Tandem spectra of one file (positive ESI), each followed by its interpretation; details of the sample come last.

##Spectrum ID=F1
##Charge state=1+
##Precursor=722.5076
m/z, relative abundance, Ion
722.5091, 100.0, C41H73NO7P+ (precursor)
359.2593, 60.8, C23H35O3+
364.2628, 32.8, 
581.5082, 19.6, C36H70O3P+
361.2776, 16.7, C26H35N+•
362.2509, 9.7, 
173.1448, 6.0, 
328.2686, 4.1, 
184.0735, 3.8, C5H15NO4P+
482.2663, 3.7, C25H41NO6P+
Interpretation: Ion formula C41H73NO7P+; adduct and structure open. Class: Glycerophospholipids. RT 380 s.

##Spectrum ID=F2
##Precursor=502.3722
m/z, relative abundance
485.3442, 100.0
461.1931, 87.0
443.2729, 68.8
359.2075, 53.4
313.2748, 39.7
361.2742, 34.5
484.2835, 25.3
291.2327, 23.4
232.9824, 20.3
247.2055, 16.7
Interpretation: Unknown. RT 97 s.

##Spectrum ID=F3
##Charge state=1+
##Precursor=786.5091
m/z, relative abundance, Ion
184.0737, 100.0, C5H15NO4P+
185.0766, 30.8, 
186.0777, 11.9, 
784.0931, 7.0, 
125.0006, 3.9, 
Interpretation: The ion is best explained as C45H73NO8P+. RT 384 s.

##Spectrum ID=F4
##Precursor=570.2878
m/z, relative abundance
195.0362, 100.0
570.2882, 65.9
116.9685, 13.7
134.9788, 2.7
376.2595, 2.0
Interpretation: Unassigned. RT 38 s.

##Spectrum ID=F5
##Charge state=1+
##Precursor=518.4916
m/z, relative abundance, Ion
518.4939, 100.0, C34H64NO2+ (precursor)
262.2535, 55.0, C18H32N+
500.4852, 27.4, C34H62NO+ (H2O lost)
280.2630, 11.1, C18H34NO+
264.2636, 5.0, 
311.1431, 2.7, 
Interpretation: Likely formula C34H65NO3 ([M+H-H2O]+, ion C34H64NO2+). Class: Sphingolipids. RT 323 s.

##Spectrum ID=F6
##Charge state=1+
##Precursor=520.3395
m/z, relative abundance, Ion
520.3401, 100.0, C26H51NO7P+ (precursor)
184.0744, 57.5, C5H15NO4P+
502.3302, 25.6, C26H49NO6P+ (H2O lost)
104.1093, 15.1, 
125.0012, 4.8, 
518.6931, 3.7, 
86.0992, 3.3, 
337.2739, 3.0, C21H37O3+
258.1109, 2.0, C8H21NO6P+
166.0636, 1.9, 
Interpretation: C26H50NO7P, seen as [M+H]+: LPC 18:2. Class: lysophosphatidylcholine. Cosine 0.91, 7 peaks. RT 89 s.

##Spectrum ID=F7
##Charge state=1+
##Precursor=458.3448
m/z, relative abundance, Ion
441.3213, 100.0, C25H45O6+ (NH3 lost)
458.3478, 92.6, C25H48NO6+ (precursor)
315.1800, 64.9, C16H27O6+
133.0859, 11.7, 
121.0658, 10.4, C8H9O+
165.0908, 9.3, C10H13O2+
291.2350, 8.3, 
247.2063, 5.5, C17H27O+
209.1175, 4.8, C12H17O3+
177.1120, 4.7, 
Interpretation: Likely formula C25H44O6 ([M+NH4]+, ion C25H48NO6+). Class: Benzene and substituted derivatives. RT 99 s.
Ranked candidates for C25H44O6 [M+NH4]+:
CCCCCCC(C)(C)c1ccc(OCCOCCOCCOCCOCCO)cc1 (0.50)
CCCCCCCCCc1ccc(OCCOCCOCCOCCOCCO)cc1 (0.06)
CCC(C)CCC(CC)c1ccc(OCCOCCOCCOCCOCCO)cc1 (0.04)
CCCCCC(C)(CC)c1ccc(OCCOCCOCCOCCOCCO)cc1 (0.04)
other (0.36)

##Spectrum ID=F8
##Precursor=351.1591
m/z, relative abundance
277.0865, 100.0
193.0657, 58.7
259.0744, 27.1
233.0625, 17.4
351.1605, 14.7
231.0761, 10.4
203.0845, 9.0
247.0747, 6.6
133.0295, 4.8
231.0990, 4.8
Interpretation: No confident match or formula. RT 69 s.

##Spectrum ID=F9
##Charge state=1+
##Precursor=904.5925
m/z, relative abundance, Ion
627.5338, 100.0, C41H71O4+
887.5591, 11.6, 
904.5856, 8.3, C47H87NO13P+ (precursor)
341.3053, 7.5, C21H41O3+
Interpretation: Lipid: PI 38:4 (C47H83O13P, [M+NH4]+). RT 359 s.

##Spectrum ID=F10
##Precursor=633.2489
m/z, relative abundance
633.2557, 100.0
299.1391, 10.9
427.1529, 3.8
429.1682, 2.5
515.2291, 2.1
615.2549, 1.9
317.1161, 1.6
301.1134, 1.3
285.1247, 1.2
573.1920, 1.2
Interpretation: No confident match or formula. RT 42 s.

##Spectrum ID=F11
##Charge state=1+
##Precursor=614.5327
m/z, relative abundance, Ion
281.2477, 100.0, C18H33O2+
317.2719, 69.0, C21H35NO+•
579.4940, 32.5, 
597.5092, 32.1, C36H69O6+ (NH3 lost)
263.2353, 31.3, 
299.2574, 23.5, C18H35O3+
245.2267, 17.9, C18H29+
614.5245, 14.1, 
299.2804, 7.6, 
561.4797, 6.5, 
Interpretation: Ion formula C36H72NO6+; adduct and structure open. RT 183 s.

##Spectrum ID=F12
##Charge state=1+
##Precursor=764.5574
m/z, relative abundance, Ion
764.5577, 100.0, C44H79NO7P+ (precursor)
184.0740, 21.8, C5H15NO4P+
623.5024, 16.9, 
762.1331, 0.8, 
337.2722, 0.8, 
526.3303, 0.6, 
Interpretation: [M+H]+ of PC O-36:6, C44H78NO7P (rule-based lipid annotation). RT 363 s.

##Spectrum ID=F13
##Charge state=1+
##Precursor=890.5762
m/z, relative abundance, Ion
613.5177, 100.0, C40H69O4+
873.5561, 27.0, 
890.5671, 17.4, C46H85NO13P+ (precursor)
808.5060, 15.3, 
610.3214, 13.1, 
720.4666, 8.7, C33H71NO13P+
808.5389, 7.7, 
672.2721, 7.0, 
793.5479, 6.6, 
849.4409, 5.7, 
Interpretation: Lipid: PI 37:4 (C46H81O13P, [M+NH4]+). Only the total of carbons and double bonds is known. RT 339 s.

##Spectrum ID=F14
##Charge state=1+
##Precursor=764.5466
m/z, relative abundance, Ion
764.5515, 100.0, C40H79NO10P+ (precursor)
579.5332, 89.7, C37H71O4+
705.4821, 13.0, 
623.5008, 5.7, C34H72O7P+
Interpretation: Lipid: PS 34:0 (C40H78NO10P, [M+H]+). RT 391 s.

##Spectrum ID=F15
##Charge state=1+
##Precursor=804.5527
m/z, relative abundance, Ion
804.5511, 100.0, C44H80NNaO8P+ (precursor)
745.4765, 13.2, C41H71NaO8P+ (C3H9N lost)
621.4847, 12.3, 
599.5036, 2.6, 
184.0727, 2.1, 
146.9816, 1.3, C2H5NaO4P+
801.9734, 0.6, 
Interpretation: Likely formula C44H80NO8P ([M+Na]+, ion C44H80NNaO8P+). Class: Glycerophospholipids. RT 362 s.

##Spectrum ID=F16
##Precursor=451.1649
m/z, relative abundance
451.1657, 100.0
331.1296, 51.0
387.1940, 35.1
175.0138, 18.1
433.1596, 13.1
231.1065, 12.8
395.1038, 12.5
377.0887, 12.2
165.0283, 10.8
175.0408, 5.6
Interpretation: Unknown. RT 32 s.

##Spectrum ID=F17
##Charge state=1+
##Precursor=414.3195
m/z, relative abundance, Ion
271.1542, 100.0, C14H23O5+
397.2957, 80.7, C23H41O5+ (NH3 lost)
414.3221, 44.3, C23H44NO5+ (precursor)
121.0649, 25.2, C8H9O+
165.0892, 10.0, 
133.0895, 9.5, 
85.1040, 4.5, 
227.1281, 4.4, C12H19O4+
89.0620, 4.4, 
247.2069, 3.8, 
Interpretation: Likely formula C23H40O5 ([M+NH4]+, ion C23H44NO5+). RT 101 s.
Ranked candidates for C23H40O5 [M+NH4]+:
CCCCCCC(C)(C)c1ccc(OCCOCCOCCOCCO)cc1 (0.30)
other (0.70)

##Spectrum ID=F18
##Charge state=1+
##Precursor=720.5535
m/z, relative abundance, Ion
720.5522, 100.0, C39H79NO8P+ (precursor)
184.0732, 64.3, C5H15NO4P+
185.0770, 8.7, 
186.0778, 6.1, 
125.0000, 3.0, C2H6O4P+
Interpretation: phosphatidylcholine; PC 31:0; C39H78NO8P; [M+H]+. RT 370 s.

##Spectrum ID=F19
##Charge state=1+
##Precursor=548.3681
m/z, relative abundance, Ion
548.3703, 100.0, C28H55NO7P+ (precursor)
184.0736, 24.1, C5H15NO4P+
489.2366, 18.7, 
104.1084, 9.8, 
530.3621, 8.9, C28H53NO6P+ (H2O lost)
492.2830, 5.3, 
433.2035, 3.4, 
365.3128, 2.3, 
125.0000, 1.9, C2H6O4P+
496.7582, 1.8, 
Interpretation: Fragments are those of a lysophosphatidylcholine. Mass fits LPC 20:2, C28H54NO7P, as [M+H]+. RT 125 s.

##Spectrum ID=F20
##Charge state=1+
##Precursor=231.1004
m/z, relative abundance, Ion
185.0956, 100.0, C13H13O+ (CH2O2 lost)
231.0992, 31.6, C14H15O3+ (precursor)
170.0730, 25.1, C12H10O+•
153.0714, 16.1, 
141.0697, 14.2, C11H9+ (C3H6O3 lost)
152.0630, 10.9, C12H8+•
154.0783, 9.9, 
158.0749, 8.9, 
142.0771, 8.7, 
169.0638, 7.8, 
Interpretation: Likely formula C14H14O3 ([M+H]+, ion C14H15O3+). Class: Naphthalenes. RT 28 s.

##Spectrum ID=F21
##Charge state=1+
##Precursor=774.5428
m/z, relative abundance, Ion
774.5438, 100.0, C45H77NO7P+ (precursor)
385.2745, 44.1, C25H37O3+
390.2774, 20.2, C20H41NO4P+
633.5253, 10.4, C43H69O3+
508.2824, 2.8, C27H43NO6P+
184.0742, 2.5, C5H15NO4P+
292.2992, 1.8, C20H38N+
756.5375, 1.4, 
305.2832, 1.0, 
185.0778, 0.9, 
Interpretation: Ion formula C45H77NO7P+; adduct and structure open. Class: Glycerophospholipids. RT 402 s.

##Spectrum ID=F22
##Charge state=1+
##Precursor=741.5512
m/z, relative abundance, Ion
741.5489, 100.0, C39H79N2NaO7P+ (precursor)
682.4791, 28.1, C36H70NNaO7P+ (C3H9N lost)
558.4827, 15.5, 
184.0719, 0.9, 
Interpretation: Likely formula C39H79N2O7P ([M+Na]+, ion C39H79N2NaO7P+). Class: Sphingolipids. RT 336 s.

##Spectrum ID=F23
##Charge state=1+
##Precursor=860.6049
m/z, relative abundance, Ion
860.6030, 100.0, C46H86NO13+ (precursor)
842.5995, 97.9, C46H84NO12+ (H2O lost)
518.4932, 88.2, C34H64NO2+
500.4846, 24.7, C34H62NO+
262.2518, 23.3, 
536.5053, 18.5, 
800.5322, 9.6, 
802.5323, 8.2, 
264.2675, 6.7, 
680.5480, 5.3, C40H74NO7+
Interpretation: C46H85NO13, [M+H]+: Hex2Cer 18:2;O2/16:0 or an isomer (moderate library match). Compound class: dihexosylceramide. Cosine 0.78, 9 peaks. RT 324 s.

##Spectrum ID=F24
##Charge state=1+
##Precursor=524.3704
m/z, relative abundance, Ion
524.3718, 100.0, C26H55NO7P+ (precursor)
184.0738, 50.2, C5H15NO4P+
506.3610, 19.8, C26H53NO6P+ (H2O lost)
104.1086, 12.7, 
125.0004, 3.8, C2H6O4P+
341.3061, 3.8, C21H41O3+
86.0987, 2.6, 
522.7162, 2.2, 
258.1110, 1.8, C8H21NO6P+
447.2877, 1.5, C23H44O6P+ (C3H11NO lost)
Interpretation: C26H54NO7P, seen as [M+H]+: LPC 18:0. Class: lysophosphatidylcholine. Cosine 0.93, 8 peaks. RT 147 s.

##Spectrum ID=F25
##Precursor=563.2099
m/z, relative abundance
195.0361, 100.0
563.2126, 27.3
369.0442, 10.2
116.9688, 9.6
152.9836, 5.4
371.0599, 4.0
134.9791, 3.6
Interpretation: No annotation. RT 55 s.

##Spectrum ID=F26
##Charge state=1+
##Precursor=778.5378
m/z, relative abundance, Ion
778.5274, 100.0, 
184.0728, 12.2, C5H15NO4P+
694.5181, 9.6, C40H73NO6P+ (C4H4O2 lost)
697.5187, 7.1, C40H74O7P+ (C4H3NO lost)
104.1073, 5.6, C5H14NO+
698.5473, 2.4, 
629.4039, 1.8, 
698.5341, 1.6, 
654.4183, 1.4, 
639.4821, 1.4, 
Interpretation: Lipid: PC 36:6 (C44H76NO8P, [M+H]+). Sum composition; the individual chains are not resolved. RT 306 s.

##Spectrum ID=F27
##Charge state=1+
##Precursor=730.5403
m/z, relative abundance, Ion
589.5187, 100.0, C38H69O4+
184.0744, 17.4, C5H15NO4P+
712.5987, 5.4, 
184.0931, 4.1, 
Interpretation: Ion formula C40H77NO8P+; adduct and structure open. Class: Glycerophospholipids. RT 405 s.

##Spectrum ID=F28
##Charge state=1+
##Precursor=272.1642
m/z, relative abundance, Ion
167.0852, 100.0, C13H11+ from *C(c1ccccc1)c1ccccc1
272.1637, 20.7, C17H22NO2+ (precursor)
152.0625, 18.4, C12H8+•
165.0703, 17.9, 
166.0785, 6.7, 
255.1555, 5.7, 
183.0836, 4.6, 
88.0772, 3.7, 
195.1374, 2.7, 
255.1935, 2.2, 
Interpretation: [M+H]+ of Diphenhydramine-N-oxide (C17H21NO2); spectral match. C[N+](C)([O-])CCOC(c1ccccc1)c1ccccc1. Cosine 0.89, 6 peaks. RT 34 s.

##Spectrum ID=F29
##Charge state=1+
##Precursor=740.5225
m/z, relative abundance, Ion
599.5038, 100.0, C39H67O4+
740.5219, 55.2, C41H75NO8P+ (precursor)
313.2734, 11.4, C19H37O3+
Interpretation: Ion formula C41H75NO8P+; adduct and structure open. Class: Glycerophospholipids. RT 380 s.

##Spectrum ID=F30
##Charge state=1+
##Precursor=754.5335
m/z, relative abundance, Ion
613.5203, 100.0, C40H69O4+
327.2935, 14.5, C23H37N+•
585.5245, 5.6, C39H69O3+
184.0750, 4.7, 
363.3067, 4.2, C27H39+
337.2711, 3.3, 
203.1902, 2.5, 
614.6943, 2.5, 
363.2791, 2.4, 
695.5059, 2.0, 
Interpretation: PE 37:4, C42H76NO8P, [M+H]+; phosphatidylethanolamine by its class-specific fragments. RT 403 s.

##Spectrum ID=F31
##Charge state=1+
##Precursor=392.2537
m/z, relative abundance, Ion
392.2558, 100.0, C21H34N3O4+ (precursor)
308.1960, 56.1, C16H26N3O3+ (C5H8O lost)
374.2436, 36.4, C21H32N3O3+ (H2O lost)
224.1393, 14.8, C11H18N3O2+
207.1106, 10.4, 
57.0738, 6.3, 
57.0880, 3.4, 
309.1566, 3.1, 
307.2258, 3.1, 
266.0739, 2.9, 
Interpretation: Likely formula C21H33N3O4 ([M+H]+, ion C21H34N3O4+). Class: Benzene and substituted derivatives. RT 53 s.
Ranked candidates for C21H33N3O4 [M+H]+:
CC(C)(C)C(=O)Nc1cc(NC(=O)C(C)(C)C)c(O)c(NC(=O)C(C)(C)C)c1 (in silico) (0.04)
CC(C)CC(=O)Nc1cc(NC(=O)CC(C)C)c(O)c(NC(=O)CC(C)C)c1 (in silico) (0.04)
CCCCC(=O)Nc1cc(NC(=O)CCCC)c(O)c(NC(=O)CCCC)c1 (in silico) (0.03)
other (0.89)

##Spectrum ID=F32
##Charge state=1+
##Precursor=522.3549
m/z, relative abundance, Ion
522.3566, 100.0, C26H53NO7P+ (precursor)
184.0742, 45.2, C5H15NO4P+
504.3458, 16.9, C26H51NO6P+ (H2O lost)
104.1088, 11.7, 
125.0005, 3.2, C2H6O4P+
339.2898, 2.7, C21H39O3+
86.0984, 2.4, 
520.7051, 1.7, 
258.1103, 1.4, 
166.0627, 1.1, 
Interpretation: Ion formula C26H53NO7P+; adduct and structure open. Class: Glycerophospholipids. RT 114 s.

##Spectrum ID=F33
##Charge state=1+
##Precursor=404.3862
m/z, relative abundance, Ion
369.3531, 100.0, C27H45+ (H2O + NH3 lost)
175.1482, 13.8, C13H19+
404.3891, 10.3, C27H50NO+ (precursor)
161.1328, 5.8, C12H17+
179.1901, 3.5, 
147.1170, 3.2, 
133.1004, 3.0, 
119.0880, 2.8, 
243.2167, 2.0, 
Interpretation: Ion formula C27H50NO+; adduct and structure open. Class: Steroids and steroid derivatives. RT 362 s.

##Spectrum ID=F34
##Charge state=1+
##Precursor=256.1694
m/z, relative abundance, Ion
167.0862, 100.0, C13H11+ (C4H11NO lost)
165.0697, 24.3, 
152.0629, 16.9, C12H8+•
166.0788, 6.4, 
256.1696, 3.1, C17H22NO+ (precursor)
Interpretation: Ion formula C17H22NO+; adduct and structure open. Class: Benzene and substituted derivatives. RT 41 s.

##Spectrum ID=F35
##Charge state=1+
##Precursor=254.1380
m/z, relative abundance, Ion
254.1384, 100.0, C13H20NO4+ (precursor)
191.1062, 19.3, C12H15O2+ (CH5NO2 lost)
219.1009, 19.1, C13H15O3+ (H2O + NH3 lost)
145.1010, 9.8, C11H13+
163.0740, 9.4, 
117.0703, 5.4, C9H9+
173.0945, 3.3, 
115.0547, 1.5, C9H7+
119.0876, 1.2, 
155.0842, 1.2, 
Interpretation: Best structure, with high confidence: Ibuprofen carboxy acid, CC(Cc1ccc(C(C)C(=O)O)cc1)C(=O)O (C13H16O4, [M+NH4]+). Class: Phenylpropanoic acids. RT 26 s.
Ranked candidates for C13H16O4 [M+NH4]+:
Ibuprofen carboxy acid, CC(Cc1ccc(C(C)C(=O)O)cc1)C(=O)O (0.98)
other (0.02)

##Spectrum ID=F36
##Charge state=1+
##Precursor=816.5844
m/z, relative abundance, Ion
816.5881, 100.0, C48H83NO7P+ (precursor)
184.0728, 27.6, C5H15NO4P+
808.5752, 25.4, 
807.5746, 22.0, 
806.5768, 13.3, 
809.5825, 6.6, 
758.5649, 5.6, C46H79O6P+•
185.0751, 2.2, 
758.6027, 1.6, 
757.4777, 1.6, 
Interpretation: Level 3: PC O-40:8 | C48H82NO7P | [M+H]+. RT 366 s.

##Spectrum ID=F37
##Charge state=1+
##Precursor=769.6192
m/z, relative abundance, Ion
580.5381, 100.0, 
184.0735, 80.4, C5H15NO4P+
628.5295, 55.2, 
579.5349, 11.5, 
185.0774, 11.3, 
627.5263, 10.8, 
626.5237, 9.9, 
186.0792, 9.3, 
752.5585, 4.5, 
767.1754, 3.1, 
Interpretation: The ion is best explained as C44H86N2O6P+. RT 386 s.

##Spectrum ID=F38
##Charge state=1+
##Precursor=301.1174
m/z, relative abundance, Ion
301.1194, 100.0, C16H17N2O4+ (precursor)
255.1118, 91.3, C15H15N2O2+ (CH2O2 lost)
227.1151, 23.6, 
283.1049, 16.6, 
212.0949, 12.5, C13H12N2O+•
240.0886, 10.2, C14H12N2O2+•
211.0855, 10.0, 
180.9788, 9.9, 
219.0609, 8.7, 
284.1119, 5.9, 
Interpretation: Ion formula C16H17N2O4+; adduct and structure open. May be an in-source fragment. RT 26 s.

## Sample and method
Organism or sample type: Homo sapiens
Sample: method: QTOF positive mode; material: plasma
Study: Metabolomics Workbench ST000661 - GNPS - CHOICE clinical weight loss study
